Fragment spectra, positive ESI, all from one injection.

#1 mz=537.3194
peak 412.3041 100 [C23H42NO5+]
peak 537.3175 95 [precursor]
peak 126.0217 53 [C2H8NO3S+]
peak 85.0288 35 [C4H5O2+]
peak 287.2201 33 [C16H31O4+]
peak 413.3076 29
peak 144.1008 26 [C7H14NO2+]
peak 358.2032 22 [C18H32NO4S+]
peak 411.3197 16 [C23H43N2O4+]
peak 325.2389 15
Best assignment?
Likely formula C25H48N2O8S ([M+H]+, ion C25H49N2O8S+). Estimated probability 0.93. Retention 138 s.
Candidates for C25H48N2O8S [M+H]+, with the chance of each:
  C[N+](C)(C)CC(CC(=O)[O-])OC(=O)CCCCCCCCCCCCCCC(=O)NCCS(=O)(=O)O (in silico) (0.22)
  other (0.78)

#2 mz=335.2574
peak 161.1323 100 [C12H17+]
peak 131.0869 87
peak 147.1172 64 [C11H15+]
peak 145.1000 64 [C11H13+]
peak 159.1166 59 [C12H15+]
peak 105.0701 55 [C8H9+]
peak 173.1320 53 [C13H17+]
peak 107.0848 49 [C8H11+]
peak 281.2227 47
peak 133.0990 43
Best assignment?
Likely formula C21H34O3 ([M+H]+, ion C21H35O3+). Estimated probability 0.92. Retention 140 s.
Candidates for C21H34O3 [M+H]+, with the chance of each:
  11-Keto-pregnanediol, CC(O)C1CCC2C3CCC4CC(O)CCC4(C)C3C(=O)CC12C (0.30)
  CC(=O)C1(O)CCC2C3CCC4CC(O)CCC4(C)C3CCC21C (0.22)
  CC(=O)C1CCC2C3CC(O)C4CC(O)CCC4(C)C3CCC12C (0.06)
  3alpha,12alpha-Dihydroxy-5beta-pregnan-20-one, CC(=O)C1CCC2C3CCC4CC(O)CCC4(C)C3CC(O)C12C (0.04)
  Lycopersiconol, CC(=O)C1C(O)CC2C3CCC4CC(O)CCC4(C)C3CCC21C (0.03)
  other (0.35)

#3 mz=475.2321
peak 171.1172 100 [C13H15+]
peak 299.1999 40 [C20H27O2+]
peak 145.1014 30 [C11H13+]
peak 183.1163 20 [C14H15+]
peak 172.1200 13
peak 157.1008 11 [C12H13+]
peak 253.1940 10 [C19H25+]
peak 300.2015 9
peak 131.0858 8 [C10H11+]
peak 143.0858 7 [C11H11+]
What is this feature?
Likely formula C26H34O8 ([M+H]+, ion C26H35O8+). Estimated probability 0.92. Retention 143 s.

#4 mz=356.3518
peak 356.3513 100 [precursor]
peak 200.2011 15 [C12H26NO+]
peak 202.2163 8 [C12H28NO+]
peak 184.2066 5 [C12H26N+]
peak 201.2041 4
peak 185.2090 2
peak 198.1864 2
peak 85.0275 1 [C4H5O2+]
peak 95.0864 1 [C7H11+]
peak 144.1039 1
Best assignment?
Composition C22H46NO2+; not identified further. Estimated probability 0.98. Retention 147 s.

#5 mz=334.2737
peak 242.2109 100 [C14H28NO2+]
peak 91.0534 71 [C7H7+]
peak 334.2741 54 [precursor]
peak 173.1305 15
peak 171.1192 12
peak 243.1724 12
peak 243.2141 12
peak 145.0996 11
peak 199.1454 11
peak 269.1894 11
What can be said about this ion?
Composition C21H36NO2+; not identified further. Estimated probability 0.94. Retention 149 s.
Candidates, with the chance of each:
  CC12CCC(O)CC1=CCC1C2CCC2(C)C1CCC2(O)CCN as [M+H]+ (0.08)
  pregnenolone, CC(=O)C1CCC2C3CC=C4CC(O)CCC4(C)C3CCC12C as [M+NH4]+ (0.06)
  CC1=C2CC(O)CCC2(C)C2CCC3(C)C(CCC3(O)CN)C2C1 as [M+H]+ (0.05)
  other (0.81)

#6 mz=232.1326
peak 204.1006 100 [C12H14NO2+]
peak 189.0787 55 [C11H11NO2+•]
peak 161.0846 25
peak 175.1004 18
peak 135.1045 18 [C9H13N+•]
peak 134.0964 15 [C9H12N+]
peak 205.1039 14
peak 190.0786 14
peak 174.0909 12 [C11H12NO+]
peak 203.0944 12 [C12H13NO2+•]
Annotation?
Composition C14H18NO2+; not identified further. Estimated probability 0.99. Retention 152 s.
Candidates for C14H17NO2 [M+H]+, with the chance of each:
  6-ethoxy-2,2,4-trimethylquinolin-8-one, CCOC1=CC(=O)C2=NC(C)(C)C=C(C)C2=C1 (0.16)
  other (0.84)

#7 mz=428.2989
peak 428.2974 100 [precursor]
peak 249.1848 58 [C16H25O2+]
peak 144.1021 52 [C7H14NO2+]
peak 85.0285 45 [C4H5O2+]
peak 231.1745 34 [C16H23O+]
peak 137.0961 33 [C9H13O+]
peak 149.0939 31
peak 109.0989 30
peak 119.0856 29 [C9H11+]
peak 121.1011 28 [C9H13+]
What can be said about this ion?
Lipid: CAR 16:2;O2 (C23H41NO6, [M+H]+). Only the carbons, unsaturation and extra oxygens of the chain are known. Retention 153 s.

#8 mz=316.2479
peak 85.0286 100 [C4H5O2+]
peak 144.1023 34 [C7H14NO2+]
peak 316.2466 31 [precursor]
peak 257.1742 26 [C14H25O4+]
peak 149.0960 15 [C10H13O+]
peak 86.0312 10
peak 91.0541 8 [C7H7+]
peak 84.0792 7
peak 258.1766 7
peak 95.0870 6
Identity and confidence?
CAR 10:0, C17H33NO4, [M+H]+; acylcarnitine by its class-specific fragments. The spectrum gives chain length, not branching or attachment site. Retention 156 s.

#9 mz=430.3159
peak 430.3151 100 [precursor]
peak 85.0282 53 [C4H5O2+]
peak 287.2210 51 [C16H31O4+]
peak 144.1017 31 [C7H14NO2+]
peak 223.2056 25 [C15H27O+]
peak 325.2339 21
peak 205.1944 18 [C15H25+]
peak 109.1005 18 [C8H13+]
peak 135.1166 17 [C10H15+]
peak 149.1313 15 [C11H17+]
Best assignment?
acylcarnitine; CAR 16:1;O2; C23H43NO6; [M+H]+. Retention 161 s.

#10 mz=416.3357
peak 416.3364 100 [precursor]
peak 85.0280 76 [C4H5O2+]
peak 144.1017 39 [C7H14NO2+]
peak 339.2536 22 [C20H35O4+]
peak 237.2205 20 [C16H29O+]
peak 93.0683 14
peak 219.2075 12
peak 147.1220 12
peak 149.1350 12
peak 191.1839 11
What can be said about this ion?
CAR 16:0;O, C23H45NO5, [M+H]+; acylcarnitine by its class-specific fragments. The places of the oxygens and of any double bond are not determined. Retention 164 s.

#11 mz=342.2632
peak 85.0288 100 [C4H5O2+]
peak 342.2605 38 [precursor]
peak 144.1042 36
peak 283.1895 22 [C16H27O4+]
peak 181.1599 18
peak 121.1046 13
peak 139.1117 12 [C9H15O+]
peak 129.0857 11
peak 162.1155 11
peak 159.1195 10
Identity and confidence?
Composition C19H36NO4+; not identified further. Estimated probability 0.98. Retention 166 s.

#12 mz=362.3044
peak 270.2419 100 [C16H32NO2+]
peak 91.0537 42 [C7H7+]
peak 362.3036 34 [precursor]
peak 271.2464 11
peak 92.0601 9
peak 305.1313 8
peak 135.0850 8
peak 224.1185 7
peak 144.1046 6
peak 237.1056 6
What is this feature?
Composition C23H40NO2+; not identified further. Estimated probability 0.96. Retention 166 s.

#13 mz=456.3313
peak 456.3290 100 [precursor]
peak 277.2162 45 [C18H29O2+]
peak 121.1011 31 [C9H13+]
peak 85.0290 31 [C4H5O2+]
peak 144.1025 24 [C7H14NO2+]
peak 107.0858 23 [C8H11+]
peak 149.1331 22 [C11H17+]
peak 135.1165 18 [C10H15+]
peak 361.2364 17 [C22H33O4+]
peak 133.1011 15 [C10H13+]
What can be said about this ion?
[M+H]+ of CAR 18:2;O2, C25H45NO6 (rule-based lipid annotation). Only the carbons, unsaturation and extra oxygens of the chain are known. Retention 171 s.

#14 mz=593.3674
peak 417.3347 100 [C27H45O3+]
peak 399.3245 79 [C27H43O2+]
peak 141.0183 44 [C6H5O4+]
peak 381.3134 43 [C27H41O+]
peak 400.3273 33
peak 418.3393 26
peak 177.1264 24 [C12H17O+]
peak 382.3170 19
peak 97.0646 17 [C6H9O+]
peak 269.1914 12 [C19H25O+]
Identity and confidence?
Likely formula C33H52O9 ([M+H]+, ion C33H53O9+). Estimated probability 0.93. Retention 172 s.

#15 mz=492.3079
peak 184.0734 100 [C5H15NO4P+]
peak 104.1073 17 [C5H14NO+]
peak 124.9993 11 [C2H6O4P+]
peak 492.3035 7 [precursor]
peak 185.0754 6
peak 86.0979 6
peak 474.2954 4
peak 105.1121 2
peak 135.1150 2
What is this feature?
lysophosphatidylcholine; LPC 16:2; C24H46NO7P; [M+H]+. Retention 181 s.

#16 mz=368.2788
peak 85.0279 100 [C4H5O2+]
peak 368.2762 42 [precursor]
peak 109.1002 25 [C8H13+]
peak 144.1027 21 [C7H14NO2+]
peak 189.1647 15 [C14H21+]
peak 121.1008 14 [C9H13+]
peak 133.0995 13
peak 95.0842 12 [C7H11+]
peak 79.0525 8
peak 123.1144 8
What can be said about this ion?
Composition C21H38NO4+; not identified further. Estimated probability 1.00. Retention 182 s.

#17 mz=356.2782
peak 85.0279 100 [C4H5O2+]
peak 356.2774 40 [precursor]
peak 297.2061 36 [C17H29O4+]
peak 144.1026 24 [C7H14NO2+]
peak 195.1752 23 [C13H23O+]
peak 107.0874 19
peak 174.9655 12
peak 84.0790 11
peak 97.1009 10 [C7H13+]
peak 253.9249 10
What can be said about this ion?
Lipid: CAR 13:1 (C20H37NO4, [M+H]+). Double-bond position and branching are not determined. Retention 182 s.

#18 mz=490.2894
peak 431.2155 100 [C19H37NaO7P+]
peak 184.0735 63
peak 104.1067 54 [C5H14NO+]
peak 146.9820 29 [C2H5NaO4P+]
peak 285.2407 28 [C17H33O3+]
peak 432.2193 22
peak 86.0969 13 [C5H12N+]
peak 286.2456 9
peak 164.9922 8
peak 490.2935 7 [precursor]
Identity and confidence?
Tentative: LPC 14:0 (C22H46NO7P, [M+Na]+). The spectrum gives chain length, not branching or attachment site. Retention 183 s.

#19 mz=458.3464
peak 458.3459 100 [precursor]
peak 85.0296 53
peak 233.2245 35 [C17H29+]
peak 315.2520 30 [C18H35O4+]
peak 251.2372 28 [C17H31O+]
peak 107.0849 22 [C8H11+]
peak 121.1004 22 [C9H13+]
peak 144.1003 21
peak 165.0899 21 [C10H13O2+]
peak 119.0871 20
Which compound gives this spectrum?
Fragments are those of a acylcarnitine. Mass fits CAR 18:1;O2, C25H47NO6, as [M+H]+. Only the carbons, unsaturation and extra oxygens of the chain are known. Retention 184 s.

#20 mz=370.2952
peak 85.0280 100 [C4H5O2+]
peak 144.1016 53 [C7H14NO2+]
peak 370.2937 42 [precursor]
peak 135.1153 17
peak 149.1311 16 [C11H17+]
peak 191.1789 15 [C14H23+]
peak 311.2195 13 [C18H31O4+]
peak 109.1017 13 [C8H13+]
peak 121.1009 12 [C9H13+]
peak 209.1914 11
Which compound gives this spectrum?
Lipid: CAR 14:1 (C21H39NO4, [M+H]+). Retention 196 s.

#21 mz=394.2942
peak 394.2927 100 [precursor]
peak 85.0283 100 [C4H5O2+]
peak 144.1015 70 [C7H14NO2+]
peak 202.1223 29 [C13H16NO+]
peak 121.1001 25 [C9H13+]
peak 107.0852 24 [C8H11+]
peak 93.0701 20 [C7H9+]
peak 91.0562 20
peak 191.1776 20
peak 109.1001 19 [C8H13+]
What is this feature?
Composition C23H40NO4+; not identified further. Estimated probability 1.00. Retention 198 s.

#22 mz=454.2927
peak 313.2730 100 [C19H37O3+]
peak 282.2785 18 [C18H36NO+]
peak 314.2759 18
peak 155.0096 6 [C3H8O5P+]
peak 109.0991 5
peak 283.2805 4
peak 239.2360 4 [C16H31O+]
peak 173.0203 3
peak 216.0605 3
peak 123.1165 3
Identity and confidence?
lysophosphatidylethanolamine; LPE 16:0; C21H44NO7P; [M+H]+. Branching and the place of the chain on the backbone are not determined. Retention 213 s.

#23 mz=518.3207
peak 459.2474 100 [C21H41NaO7P+]
peak 184.0731 89
peak 104.1070 46 [C5H14NO+]
peak 313.2730 32 [C19H37O3+]
peak 146.9816 24 [C2H5NaO4P+]
peak 460.2496 19
peak 518.3200 13 [precursor]
peak 125.0006 9
peak 86.0967 8 [C5H12N+]
peak 314.2778 7
Which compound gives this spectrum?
[M+Na]+ of C24H50NO7P. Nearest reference: LPC 16:0; the fit is partial. Retention 214 s.

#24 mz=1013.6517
peak 518.3213 100
peak 104.1070 53 [C5H14NO+]
peak 459.2478 31
peak 519.3240 25
peak 1013.6499 14
peak 496.3380 13
peak 460.2516 9
peak 520.3293 6
peak 1011.1483 4
peak 184.0731 4
What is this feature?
Composition C48H100N2NaO14P2+; not identified further. Estimated probability 0.99. Retention 216 s.

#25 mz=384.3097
peak 85.0284 100 [C4H5O2+]
peak 384.3080 58 [precursor]
peak 144.1026 28 [C7H14NO2+]
peak 84.0802 24 [C5H10N+]
peak 325.2366 17 [C19H33O4+]
peak 147.1116 16
peak 107.0847 12 [C8H11+]
peak 95.0849 11 [C7H11+]
peak 149.1327 10 [C11H17+]
peak 159.1146 9
Best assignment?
acylcarnitine; CAR 15:1; C22H41NO4; [M+H]+. Double-bond position and branching are not determined. Retention 218 s.

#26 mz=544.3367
peak 184.0731 100
peak 146.9815 25 [C2H5NaO4P+]
peak 339.2886 17
peak 485.2619 8 [C23H43NaO7P+]
peak 125.0002 5
peak 185.0765 5
peak 340.2914 4
peak 86.0957 3
peak 486.2631 3
peak 164.9913 3
What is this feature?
Composition C26H52NNaO7P+; not identified further. Estimated probability 0.95. Retention 221 s.

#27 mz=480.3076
peak 339.2877 100 [C21H39O3+]
peak 184.0732 26 [C5H15NO4P+]
peak 340.2911 25
peak 308.2939 21 [C20H38NO+]
peak 104.1063 10 [C5H14NO+]
peak 98.9824 9
peak 165.0912 8 [C10H13O2+]
peak 341.2932 7
peak 265.2503 7 [C18H33O+]
peak 155.0105 6 [C3H8O5P+]
Identity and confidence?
Composition C23H47NO7P+; not identified further. Estimated probability 1.00. Retention 223 s.

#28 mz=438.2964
peak 266.2832 100 [C18H36N+]
peak 284.2943 30 [C18H38NO+]
peak 267.2865 26
peak 364.2595 11 [C18H39NO4P+]
peak 438.2934 10 [precursor]
peak 155.0088 7
peak 285.2964 6
peak 98.9840 4 [H4O4P+]
peak 420.2860 3 [C21H43NO5P+]
peak 268.2899 3
Annotation?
Level 3: C21H44NO6P | [M+H]+ | LPE O-16:1 or isomer. The chain is known only by its carbons and double bonds. Retention 224 s.

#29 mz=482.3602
peak 184.0733 100 [C5H15NO4P+]
peak 104.1066 61 [C5H14NO+]
peak 125.0001 34 [C2H6O4P+]
peak 480.3441 22
peak 181.0262 21
peak 240.0996 20
peak 482.3578 14 [precursor]
peak 339.2894 11
peak 86.0961 9 [C5H12N+]
peak 185.0771 9
Which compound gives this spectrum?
[M+H]+ of C24H52NO6P. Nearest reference: LPC O-16:0; the fit is partial. The spectrum gives chain length, not branching or attachment site. Retention 227 s.

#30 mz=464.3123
peak 292.2987 100 [C20H38N+]
peak 310.3110 37 [C20H40NO+]
peak 293.3020 22
peak 390.2756 10 [C20H41NO4P+]
peak 155.0094 10 [C3H8O5P+]
peak 464.3151 10 [precursor]
peak 327.2861 8
peak 81.0713 8
peak 311.3072 7
peak 294.3028 7
Identity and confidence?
Likely formula C23H46NO6P ([M+H]+, ion C23H47NO6P+). Estimated probability 0.95. Retention 234 s.
Candidates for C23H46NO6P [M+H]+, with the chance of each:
  CCCCCC=CCC=CCCCCCCCCNCCOP(=O)(O)OCC(O)CO (in silico) (0.14)
  other (0.86)

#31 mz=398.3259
peak 398.3243 100 [precursor]
peak 85.0290 82 [C4H5O2+]
peak 144.1027 36 [C7H14NO2+]
peak 219.2108 21 [C16H27+]
peak 339.2505 17 [C20H35O4+]
peak 237.2197 17 [C16H29O+]
peak 121.1018 10 [C9H13+]
peak 93.0680 10
peak 129.0794 9
peak 131.9730 8
Which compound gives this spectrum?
[M+H]+ of CAR 16:1, C23H43NO4 (rule-based lipid annotation). Retention 236 s.

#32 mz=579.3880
peak 367.3344 100 [C27H43+]
peak 368.3371 57
peak 385.3444 57 [C27H45O+]
peak 141.0195 48
peak 255.2106 41 [C19H27+]
peak 241.1977 24
peak 203.1789 23 [C15H23+]
peak 311.2706 20 [C23H35+]
peak 159.1160 18 [C12H15+]
peak 259.2019 17
Best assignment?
Composition C33H55O8+; not identified further. Estimated probability 0.99. Retention 238 s.

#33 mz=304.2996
peak 212.2373 100 [C14H30N+]
peak 91.0541 72 [C7H7+]
peak 304.2992 37 [precursor]
peak 213.2431 17
peak 92.0590 11
peak 228.9843 6
peak 255.9980 6
peak 190.9611 6
peak 93.0564 6
peak 184.0764 6
What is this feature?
Composition C21H38N+; not identified further. Likely class: Benzene and substituted derivatives. Estimated probability 1.00. Retention 240 s.

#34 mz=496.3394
peak 184.0734 100 [C5H15NO4P+]
peak 104.1072 28 [C5H14NO+]
peak 496.3378 10 [precursor]
peak 124.9983 8
peak 185.0755 6
peak 258.9666 5
peak 313.2713 5 [C19H37O3+]
peak 258.1127 4
peak 202.9412 3
peak 86.0986 3
Which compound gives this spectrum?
[M+H]+ of LPC 16:0, C24H50NO7P (rule-based lipid annotation). Retention 241 s.

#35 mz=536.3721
peak 184.0736 100 [C5H15NO4P+]
peak 104.1070 14 [C5H14NO+]
peak 536.3724 10 [precursor]
peak 185.0786 8
peak 86.0967 6 [C5H12N+]
peak 124.9993 6 [C2H6O4P+]
peak 355.3224 4
peak 258.1118 4
peak 105.1118 3
peak 163.1099 3
Best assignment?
Lipid: LPC 19:1 (C27H54NO7P, [M+H]+). The chain is known only by its carbons and double bonds. Retention 246 s.

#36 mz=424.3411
peak 85.0288 100 [C4H5O2+]
peak 424.3423 99 [precursor]
peak 144.1019 44 [C7H14NO2+]
peak 95.0860 12 [C7H11+]
peak 109.1000 12 [C8H13+]
peak 135.1157 9 [C10H15+]
peak 123.1127 9
peak 147.1162 8 [C11H15+]
peak 121.1018 8 [C9H13+]
peak 227.1288 8 [C12H19O4+]
Annotation?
Likely formula C25H46NO4 ([M]+, ion C25H46NO4+). Estimated probability 0.91. Retention 254 s.

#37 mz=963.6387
peak 341.3038 100 [C21H41O3+]
peak 482.3227 84
peak 464.3128 28
peak 342.3088 21
peak 483.3261 18
peak 421.2713 13
peak 310.3101 7 [C20H40NO+]
peak 465.3168 7
peak 216.0631 6 [C5H15NO6P+]
peak 198.0502 3
Best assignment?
Composition C46H97N2O14P2+; not identified further. Likely class: Glycerophospholipids. Estimated probability 0.95. Retention 255 s.

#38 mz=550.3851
peak 184.0735 100 [C5H15NO4P+]
peak 104.1065 22 [C5H14NO+]
peak 550.3840 10 [precursor]
peak 124.9987 8 [C2H6O4P+]
peak 185.0761 8
peak 532.3708 4
peak 258.1062 4
peak 86.0959 3
peak 199.0368 2
peak 533.3805 2
Annotation?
[M+H]+ of LPC 20:1, C28H56NO7P (rule-based lipid annotation). The chain is known only by its carbons and double bonds. Retention 270 s.

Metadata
Species: Mus musculus
MS platform: impact
Run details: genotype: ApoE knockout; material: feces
Project: ApoE-Knockout Mice Hypoxia Antibiotics
Tags: Fecal, Mouse, Hypoxia
MassIVE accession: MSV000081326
